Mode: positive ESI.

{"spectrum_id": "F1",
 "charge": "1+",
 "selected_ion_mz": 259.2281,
 "data": [[241.2172, 8, "C15H29O2+"], [200.1443, 7], [197.1908, 14, "C13H25O+"], [179.1801, 30, "C13H23+"], [137.1331, 6, "C10H17+"], [125.0716, 3], [123.1175, 41, "C9H15+"], [115.1125, 8, "C7H15O+"], [111.1176, 4], [109.1020, 80, "C8H13+"], [101.0969, 5, "C6H13O+"], [99.0813, 3], [97.1020, 37, "C7H13+"], [95.0864, 100, "C7H11+"], [85.0657, 3], [83.0865, 57, "C6H11+"], [81.0708, 52, "C6H9+"]]}
Annotation: The ion is C15H31O3+. (p = 0.98). Retention 5.8 min.

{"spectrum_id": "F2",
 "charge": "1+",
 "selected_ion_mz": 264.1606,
 "data": [[264.1603, 34, "C15H22NO3+ (precursor)"], [222.1497, 38, "C13H20NO2+"], [205.1230, 7, "C13H17O2+"], [180.1026, 49, "C10H14NO2+"], [138.0919, 7, "C8H12NO+"], [121.0654, 100, "C8H9O+"], [120.0815, 55, "C8H10N+"], [85.0657, 7, "C5H9O+"]]}
Annotation: Ion C15H22NO3+, likely [M+H]+ of C15H21NO3; structure open. Class: Carboxylic acids and derivatives. (p = 0.95). Retention 5.8 min.

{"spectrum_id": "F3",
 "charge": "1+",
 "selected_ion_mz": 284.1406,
 "data": [[284.1404, 93, "C16H18N3O2+ (precursor)"], [253.1218, 6], [252.1140, 100, "C15H14N3O+"], [224.1192, 18, "C14H14N3+"], [143.0609, 6, "C9H7N2+"], [114.0921, 9, "C6H12NO+"], [82.0660, 12, "C5H8N+"]]}
Annotation: Ion C16H18N3O2+, likely [M+H]+ of C16H17N3O2; structure open. (p = 0.86). Retention 5.8 min.

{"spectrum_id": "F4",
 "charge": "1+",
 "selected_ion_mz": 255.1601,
 "data": [[237.1857, 63], [201.1647, 12], [161.1332, 19, "C12H17+"], [159.1174, 16, "C12H15+"], [141.0916, 15, "C8H13O2+"], [137.0967, 31, "C9H13O+"], [135.1174, 18, "C10H15+"], [123.1175, 11, "C9H15+"], [123.0811, 59, "C8H11O+"], [121.1019, 38, "C9H13+"], [119.0862, 17, "C9H11+"], [109.1020, 44, "C8H13+"], [107.0863, 19, "C8H11+"], [101.0606, 11, "C5H9O2+"], [99.0813, 41, "C6H11O+"], [99.0449, 38, "C5H7O2+"], [97.0656, 100, "C6H9O+"], [95.0864, 70, "C7H11+"], [93.0708, 15, "C7H9+"], [83.0864, 10, "C6H11+"], [81.0708, 19, "C6H9+"], [79.0552, 18, "C6H7+"]]}
Annotation: The ion is C14H23O4+. (p = 0.99). Retention 5.8 min.

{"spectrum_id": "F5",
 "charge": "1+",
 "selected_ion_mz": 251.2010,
 "data": [[251.2012, 88, "C16H27O2+ (precursor)"], [233.1543, 32], [215.1802, 46, "C16H23+"], [191.1438, 35, "C13H19O+"], [187.1489, 38, "C14H19+"], [175.1124, 36], [159.1175, 52], [147.1175, 89, "C11H15+"], [145.1018, 39], [135.1174, 51, "C10H15+"], [133.1018, 47, "C10H13+"], [123.1175, 34, "C9H15+"], [123.0812, 100, "C8H11O+"], [121.1019, 62, "C9H13+"], [119.0863, 50, "C9H11+"], [113.0605, 42, "C6H9O2+"], [109.1020, 67, "C8H13+"], [107.0864, 46, "C8H11+"], [97.0657, 33, "C6H9O+"], [95.0864, 82, "C7H11+"], [93.0708, 37, "C7H9+"], [81.0709, 73, "C6H9+"]]}
Annotation: The ion is C16H27O2+. (p = 1.00). Retention 5.8 min.

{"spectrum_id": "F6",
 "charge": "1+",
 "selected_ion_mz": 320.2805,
 "data": [[285.2434, 90, "C17H33O3+"], [267.2327, 53, "C17H31O2+"], [223.2064, 60, "C15H27O+"], [205.1958, 41, "C15H25+"], [189.1282, 24], [176.1441, 100, "C12H18N+"], [149.1331, 23, "C11H17+"], [144.0449, 17], [135.1174, 28, "C10H15+"], [123.1175, 24, "C9H15+"], [121.1019, 25, "C9H13+"], [114.0557, 40], [109.1020, 54, "C8H13+"], [107.0862, 17, "C8H11+"], [105.0343, 40], [97.1020, 17, "C7H13+"], [95.0864, 64, "C7H11+"], [93.0707, 15, "C7H9+"], [86.0609, 21], [85.0657, 17, "C5H9O+"], [83.0864, 21, "C6H11+"], [81.0708, 36, "C6H9+"]]}
Annotation: The ion is C17H38NO4+. (p = 0.99). Retention 5.8 min.

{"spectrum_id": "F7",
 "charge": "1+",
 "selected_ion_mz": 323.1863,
 "data": [[323.1859, 45, "C18H27O5+ (precursor)"], [305.2119, 5], [305.1755, 5, "C18H25O4+"], [291.1601, 36, "C17H23O4+"], [287.2014, 5], [265.1793, 8], [263.1651, 55, "C16H23O3+"], [245.1543, 8, "C16H21O2+"], [233.1545, 100, "C15H21O2+"], [191.1436, 7, "C13H19O+"], [177.0916, 19, "C11H13O2+"], [149.0968, 8, "C10H13O+"], [137.0968, 6, "C9H13O+"], [133.1018, 5, "C10H13+"], [123.0811, 14, "C8H11O+"], [121.1019, 12, "C9H13+"], [119.0863, 6, "C9H11+"], [115.0397, 7, "C5H7O3+"], [109.1020, 7, "C8H13+"], [109.0657, 6, "C7H9O+"], [107.0863, 9, "C8H11+"], [95.0864, 6, "C7H11+"]]}
Annotation: The ion is C18H27O5+. (p = 0.95). Retention 5.8 min.

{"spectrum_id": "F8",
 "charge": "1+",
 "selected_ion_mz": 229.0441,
 "data": [[229.0439, 20, "C12H9N2OS+ (precursor)"], [181.0979, 3], [144.0450, 100, "C9H6NO+"], [86.0068, 35, "C3H4NS+"]]}
Annotation: Ion C12H9N2OS+, likely [M+H]+ of C12H8N2OS; structure open. (p = 0.99). Retention 5.8 min.
Candidates for C12H8N2OS [M+H]+, with the chance of each: Indothiazinone, O=C(c1nccs1)c1c[nH]c2ccccc12 0.30; O=C(c1cncs1)c1c[nH]c2ccccc12 (in silico) 0.06; not listed 0.64

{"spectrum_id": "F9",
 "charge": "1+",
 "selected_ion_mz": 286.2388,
 "data": [[268.2280, 56, "C16H30NO2+"], [251.2014, 100, "C16H27O2+"], [245.1293, 24], [231.1599, 13], [223.2063, 16, "C15H27O+"], [212.1652, 58, "C12H22NO2+"], [195.1388, 14], [177.1280, 10], [167.1436, 15, "C11H19O+"], [159.1174, 13], [149.1331, 37, "C11H17+"], [135.1174, 12, "C10H15+"], [123.1175, 15, "C9H15+"], [121.1018, 12, "C9H13+"], [120.0815, 16, "C8H10N+"], [109.1019, 35, "C8H13+"], [107.0863, 12, "C8H11+"], [95.0864, 61, "C7H11+"], [93.0707, 13, "C7H9+"], [85.0657, 10, "C5H9O+"], [83.0864, 14, "C6H11+"], [81.0708, 32, "C6H9+"]]}
Annotation: The ion is C16H32NO3+. (p = 0.98). Retention 5.8 min.
Candidates for C16H31NO3 [M+H]+, with the chance of each: CC(C)CNC(=O)CCCCCCCCCCC(=O)O (in silico) 0.12; CCCCNC(=O)CCCCCCCCCCC(=O)O (in silico) 0.04; not listed 0.84

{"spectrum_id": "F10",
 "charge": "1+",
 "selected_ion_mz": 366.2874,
 "data": [[349.2599, 22, "C18H37O6+"], [215.1651, 7], [212.1190, 3], [175.1336, 8, "C9H19O3+"], [157.1230, 100, "C9H17O2+"], [123.0812, 4], [117.0918, 20, "C6H13O2+"], [115.0761, 37, "C6H11O2+"], [101.0969, 10, "C6H13O+"], [99.0813, 37, "C6H11O+"], [97.0656, 9, "C6H9O+"], [87.0450, 3], [81.0709, 15, "C6H9+"]]}
Annotation: Ion C18H40NO6+, likely [M+NH4]+ of C18H36O6; structure open. (p = 0.91). Retention 5.8 min.
Candidates for C18H36O6 [M+NH4]+, with the chance of each: CC1COC(C)COC(C)COC(C)COC(C)COC(C)CO1 0.07; 1,5,9,13,17,21-hexaoxacyclotetracosane, C1COCCCOCCCOCCCOCCCOCCCOC1 0.04; C=CCOCC(C)OCC(C)OCC(C)OCC(C)OCC(C)O 0.04; not listed 0.85

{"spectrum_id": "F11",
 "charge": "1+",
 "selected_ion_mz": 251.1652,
 "data": [[251.1651, 20, "C15H23O3+ (precursor)"], [233.1544, 11, "C15H21O2+"], [191.1438, 20, "C13H19O+"], [187.1488, 23, "C14H19+"], [175.1125, 11, "C12H15O+"], [173.1332, 12, "C13H17+"], [159.1175, 31, "C12H15+"], [147.1174, 28, "C11H15+"], [145.1018, 17, "C11H13+"], [137.0967, 9, "C9H13O+"], [135.1174, 12, "C10H15+"], [133.1017, 17, "C10H13+"], [123.1173, 7, "C9H15+"], [123.0811, 100, "C8H11O+"], [121.1018, 18, "C9H13+"], [119.0862, 29, "C9H11+"], [113.0605, 16, "C6H9O2+"], [109.1020, 20, "C8H13+"], [109.0656, 9, "C7H9O+"], [107.0863, 9, "C8H11+"], [95.0864, 19, "C7H11+"], [81.0708, 13, "C6H9+"]]}
Annotation: Ion C15H23O3+, likely [M+H]+ of C15H22O3; structure open. (p = 0.84). Retention 5.9 min.

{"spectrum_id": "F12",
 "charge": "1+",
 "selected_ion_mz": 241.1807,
 "data": [[223.1700, 63, "C14H23O2+"], [205.1595, 39, "C14H21O+"], [187.1489, 18, "C14H19+"], [177.1645, 13, "C13H21+"], [165.1281, 17, "C11H17O+"], [163.1487, 75, "C12H19+"], [161.1331, 18, "C12H17+"], [147.1174, 20, "C11H15+"], [123.1174, 21, "C9H15+"], [123.1005, 21], [123.0812, 12, "C8H11O+"], [122.0971, 24], [121.1018, 33, "C9H13+"], [109.1019, 100, "C8H13+"], [107.0863, 46, "C8H11+"], [106.0740, 39], [105.0707, 45, "C8H9+"], [99.0449, 19, "C5H7O2+"], [95.0864, 33, "C7H11+"], [91.0551, 13], [83.0864, 16, "C6H11+"], [81.0708, 19, "C6H9+"]]}
Annotation: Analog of 7-methylidene-10-oxo-4-propan-2-ylundec-5-enoic acid (C=C(C=CC(CCC(=O)O)C(C)C)CCC(C)=O); mass difference -12.0000, -C. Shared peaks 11, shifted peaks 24. So [M+H]+ of C14H24O3. Treat the relationship as a lead only. Retention 5.9 min.

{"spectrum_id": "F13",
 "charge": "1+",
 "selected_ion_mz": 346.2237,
 "data": [[346.2222, 16, "C17H32NO6+ (precursor)"], [157.0865, 17, "C8H13O3+"], [153.0917, 5, "C9H13O2+"], [125.0966, 10, "C8H13O+"], [123.0811, 20, "C8H11O+"], [121.1019, 8, "C9H13+"], [115.0761, 27, "C6H11O2+"], [113.0604, 100, "C6H9O2+"], [111.0812, 36, "C7H11O+"], [109.1020, 9, "C8H13+"], [109.0656, 5, "C7H9O+"], [107.0862, 5, "C8H11+"], [101.0605, 25, "C5H9O2+"], [99.0812, 8, "C6H11O+"], [99.0449, 91, "C5H7O2+"], [97.0656, 85, "C6H9O+"], [95.0864, 24, "C7H11+"], [95.0500, 11, "C6H7O+"], [93.0707, 8, "C7H9+"], [83.0864, 5, "C6H11+"], [81.0708, 10, "C6H9+"], [79.0551, 11, "C6H7+"]]}
Annotation: The ion is C17H32NO6+. (p = 0.97). Retention 5.9 min.

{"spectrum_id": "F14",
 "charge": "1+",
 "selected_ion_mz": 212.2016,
 "data": [[212.2016, 100, "C13H26NO+ (precursor)"], [195.1751, 37, "C13H23O+"], [177.1645, 83, "C13H21+"], [142.1231, 11, "C8H16NO+"], [139.1123, 16, "C9H15O+"], [135.1174, 19, "C10H15+"], [128.1077, 15, "C7H14NO+"], [125.0968, 18, "C8H13O+"], [121.1019, 40], [114.0921, 22, "C6H12NO+"], [111.1176, 19, "C8H15+"], [111.0812, 16, "C7H11O+"], [109.1019, 15, "C8H13+"], [107.0863, 18, "C8H11+"], [100.0765, 18, "C5H10NO+"], [97.1009, 57, "C7H13+"], [97.0645, 15, "C6H9O+"], [95.0852, 38, "C7H11+"], [86.0962, 13, "C5H12N+"], [86.0598, 10, "C4H8NO+"], [83.0853, 35, "C6H11+"], [81.0696, 28, "C6H9+"]]}
Annotation: The ion is C13H26NO+. (p = 0.99). Retention 5.9 min.

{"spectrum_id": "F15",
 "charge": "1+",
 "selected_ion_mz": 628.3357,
 "data": [[628.3361, 71, "C32H46N5O8+ (precursor)"], [600.3415, 20, "C31H46N5O7+"], [427.2936, 14, "C21H39N4O5+"], [339.2288, 15, "C18H31N2O4+"], [317.1140, 10, "C16H17N2O5+"], [311.2340, 21, "C17H31N2O3+"], [295.2028, 9, "C16H27N2O3+"], [290.1148, 30, "C14H16N3O4+"], [271.1092, 8, "C15H15N2O3+"], [243.1711, 24, "C12H23N2O3+"], [242.1762, 16, "C13H24NO3+"], [224.1653, 65, "C13H22NO2+"], [214.1810, 20, "C12H24NO2+"], [202.0507, 35, "C11H8NO3+"], [196.1704, 100, "C12H22NO+"], [187.1086, 8, "C8H15N2O3+"], [174.0557, 85, "C10H8NO2+"], [146.0606, 25, "C9H8NO+"], [116.0714, 87, "C5H10NO2+"], [111.0812, 17, "C7H11O+"], [89.0718, 10, "C3H9N2O+"], [86.0974, 82, "C5H12N+"]]}
Annotation: Ion C32H46N5O8+, likely [M+H]+ of C32H45N5O8; structure open. (p = 0.98). Retention 5.9 min.

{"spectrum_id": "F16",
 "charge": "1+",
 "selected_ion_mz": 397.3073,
 "data": [[397.3060, 8, "C22H41N2O4+ (precursor)"], [379.2968, 34, "C22H39N2O3+"], [240.1603, 37, "C13H22NO3+"], [222.1497, 7, "C13H20NO2+"], [184.0976, 5, "C9H14NO3+"], [158.1546, 9, "C9H20NO+"], [123.1175, 25, "C9H15+"], [123.0811, 7, "C8H11O+"], [100.0401, 100, "C4H6NO2+"], [85.0657, 3], [81.0708, 5, "C6H9+"]]}
Annotation: Ion C22H41N2O4+, likely [M+H]+ of C22H40N2O4; structure open. (p = 0.88). Retention 5.9 min.

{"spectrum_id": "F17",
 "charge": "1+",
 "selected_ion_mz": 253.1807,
 "data": [[253.1801, 98, "C15H25O3+ (precursor)"], [235.1701, 12, "C15H23O2+"], [203.1802, 20], [195.1386, 15, "C12H19O2+"], [177.1280, 45, "C12H17O+"], [167.1437, 15, "C11H19O+"], [159.1174, 31, "C12H15+"], [149.1330, 100, "C11H17+"], [147.1173, 16, "C11H15+"], [137.0966, 26, "C9H13O+"], [135.1174, 17, "C10H15+"], [133.1018, 13, "C10H13+"], [123.1174, 14, "C9H15+"], [123.0811, 14, "C8H11O+"], [121.1018, 42, "C9H13+"], [119.0862, 17, "C9H11+"], [109.1019, 60, "C8H13+"], [109.0655, 16, "C7H9O+"], [107.0863, 26, "C8H11+"], [95.0863, 27, "C7H11+"], [83.0864, 15, "C6H11+"], [81.0707, 21, "C6H9+"]]}
Annotation: Ion C15H25O3+, likely [M+H]+ of C15H24O3; structure open. (p = 0.87). Retention 5.9 min.

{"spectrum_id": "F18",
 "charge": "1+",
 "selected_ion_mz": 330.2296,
 "data": [[313.2017, 15, "C17H29O5+"], [295.2278, 15], [277.2169, 24], [255.1599, 20, "C14H23O4+"], [159.1174, 24, "C12H15+"], [157.0866, 45, "C8H13O3+"], [137.0967, 57, "C9H13O+"], [135.1174, 29, "C10H15+"], [125.0968, 15, "C8H13O+"], [123.0811, 100, "C8H11O+"], [121.1019, 28, "C9H13+"], [119.0862, 32, "C9H11+"], [113.0605, 20, "C6H9O2+"], [111.0812, 18, "C7H11O+"], [109.1020, 40, "C8H13+"], [107.0863, 23, "C8H11+"], [101.0605, 49, "C5H9O2+"], [99.0813, 18, "C6H11O+"], [99.0449, 84, "C5H7O2+"], [97.0657, 74, "C6H9O+"], [95.0864, 52, "C7H11+"], [81.0708, 13, "C6H9+"]]}
Annotation: Ion C17H32NO5+, likely [M+NH4]+ of C17H28O5; structure open. (p = 0.93). Retention 5.9 min.

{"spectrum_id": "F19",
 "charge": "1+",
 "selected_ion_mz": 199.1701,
 "data": [[199.1697, 29, "C12H23O2+ (precursor)"], [181.1591, 6, "C12H21O+"], [163.1485, 100, "C12H19+"], [137.1328, 9, "C10H17+"], [135.1172, 24, "C10H15+"], [125.0965, 7, "C8H13O+"], [123.1173, 71, "C9H15+"], [121.1017, 51, "C9H13+"], [111.1173, 3], [111.0810, 11, "C7H11O+"], [109.1018, 17, "C8H13+"], [107.0861, 84, "C8H11+"], [99.0811, 53, "C6H11O+"], [97.1019, 8, "C7H13+"], [95.0862, 41, "C7H11+"], [93.0706, 33, "C7H9+"], [85.0656, 37, "C5H9O+"], [83.0863, 29, "C6H11+"], [81.0707, 85, "C6H9+"], [79.0550, 10, "C6H7+"]]}
Annotation: The ion is C12H23O2+. (p = 1.00). Retention 5.9 min.

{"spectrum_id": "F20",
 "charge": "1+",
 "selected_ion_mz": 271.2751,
 "data": [[271.2753, 35, "C16H35N2O+ (precursor)"], [254.2487, 13, "C16H32NO+"], [253.2168, 4], [240.2331, 100, "C15H30NO+"], [165.0890, 6], [145.0766, 10], [123.1175, 4], [121.1019, 4], [109.1020, 7, "C8H13+"], [107.0862, 3], [95.0864, 10, "C7H11+"], [83.0864, 4], [81.0708, 5, "C6H9+"]]}
Annotation: Ion C16H35N2O+, likely [M+H]+ of C16H34N2O; structure open. (p = 0.97). Retention 5.9 min.

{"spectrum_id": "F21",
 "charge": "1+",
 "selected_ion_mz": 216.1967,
 "data": [[199.1700, 100, "C12H23O2+"], [181.1593, 6, "C12H21O+"], [163.1487, 79, "C12H19+"], [137.1331, 5, "C10H17+"], [135.1174, 10, "C10H15+"], [123.1175, 27, "C9H15+"], [121.1018, 15, "C9H13+"], [111.0812, 4, "C7H11O+"], [109.1019, 7, "C8H13+"], [107.0863, 27, "C8H11+"], [99.0813, 35, "C6H11O+"], [97.1020, 3], [95.0864, 12, "C7H11+"], [93.0707, 9, "C7H9+"], [85.0657, 20, "C5H9O+"], [83.0864, 11, "C6H11+"], [81.0708, 24, "C6H9+"]]}
Annotation: The ion is C12H26NO2+. (p = 1.00). Retention 6.0 min.

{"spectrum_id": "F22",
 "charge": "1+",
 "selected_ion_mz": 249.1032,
 "data": [[249.1031, 100, "C16H13N2O+ (precursor)"], [189.0665, 2], [161.0715, 59, "C9H9N2O+"], [143.0609, 2], [105.0342, 13, "C7H5O+"]]}
Annotation: Ion C16H13N2O+, likely [M+H]+ of C16H12N2O; structure open. (p = 0.99). Retention 6.0 min.
Candidates for C16H12N2O [M+H]+, with the chance of each: (4-methylquinazolin-2-yl)-phenylmethanone, Cc1nc(C(=O)c2ccccc2)nc2ccccc12 0.33; (4-aminoquinolin-2-yl)-phenylmethanone, Nc1cc(C(=O)c2ccccc2)nc2ccccc12 0.09; not listed 0.58

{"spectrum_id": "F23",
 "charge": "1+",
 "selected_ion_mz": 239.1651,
 "data": [[181.1229, 5, "C11H17O2+"], [163.1123, 11, "C11H15O+"], [145.1016, 3], [139.1122, 6, "C9H15O+"], [123.0810, 100, "C8H11O+"], [121.1018, 24, "C9H13+"], [101.0605, 12, "C5H9O2+"], [95.0863, 3]]}
Annotation: The ion is C14H23O3+. (p = 0.97). Retention 6.0 min.

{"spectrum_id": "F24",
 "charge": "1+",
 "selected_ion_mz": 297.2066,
 "data": [[279.1964, 100, "C17H27O3+"], [261.1857, 81, "C17H25O2+"], [243.1752, 26, "C17H23O+"], [233.1906, 21, "C16H25O+"], [215.1802, 38, "C16H23+"], [203.1437, 39, "C14H19O+"], [201.1645, 51, "C15H21+"], [185.1330, 27, "C14H17+"], [175.1488, 90, "C13H19+"], [173.1331, 26], [163.1123, 21, "C11H15O+"], [161.1330, 58, "C12H17+"], [159.1174, 40, "C12H15+"], [145.1017, 45, "C11H13+"], [135.1173, 29, "C10H15+"], [123.1174, 22, "C9H15+"], [123.0811, 56, "C8H11O+"], [121.1018, 39, "C9H13+"], [119.0861, 36, "C9H11+"], [109.1019, 46, "C8H13+"], [107.0862, 37, "C8H11+"], [95.0863, 33, "C7H11+"]]}
Annotation: The ion is C17H29O4+. (p = 0.97). Retention 6.0 min.

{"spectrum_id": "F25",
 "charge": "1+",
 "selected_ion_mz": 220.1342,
 "data": [[220.1341, 100, "C13H18NO2+ (precursor)"], [202.1234, 44, "C13H16NO+"], [178.1228, 15, "C11H16NO+"], [178.0871, 56, "C10H12NO2+"], [176.1441, 12, "C12H18N+"], [160.0764, 79, "C10H10NO+"], [136.0763, 29, "C8H10NO+"], [134.0970, 18, "C9H12N+"], [132.0814, 5, "C9H10N+"], [106.0659, 3], [94.0660, 3, "C6H8N+"]]}
Annotation: The ion is C13H18NO2+. (p = 1.00). Retention 6.0 min.

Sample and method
The study covers: Epicoccum, Bacillus
Acquired on: Q Exactive
Preparation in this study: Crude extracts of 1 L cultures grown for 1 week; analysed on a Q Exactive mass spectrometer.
Study design: Crude extracts of fungal and bacterial strains isolated from citrus trees under high citrus greening (HLB) pressure were profiled by LC-MS. All strains inhibited Liberibacter crescens in vitro. The design has no replicated comparison groups.
Time: 1 week
Material: crude extract of culture
Data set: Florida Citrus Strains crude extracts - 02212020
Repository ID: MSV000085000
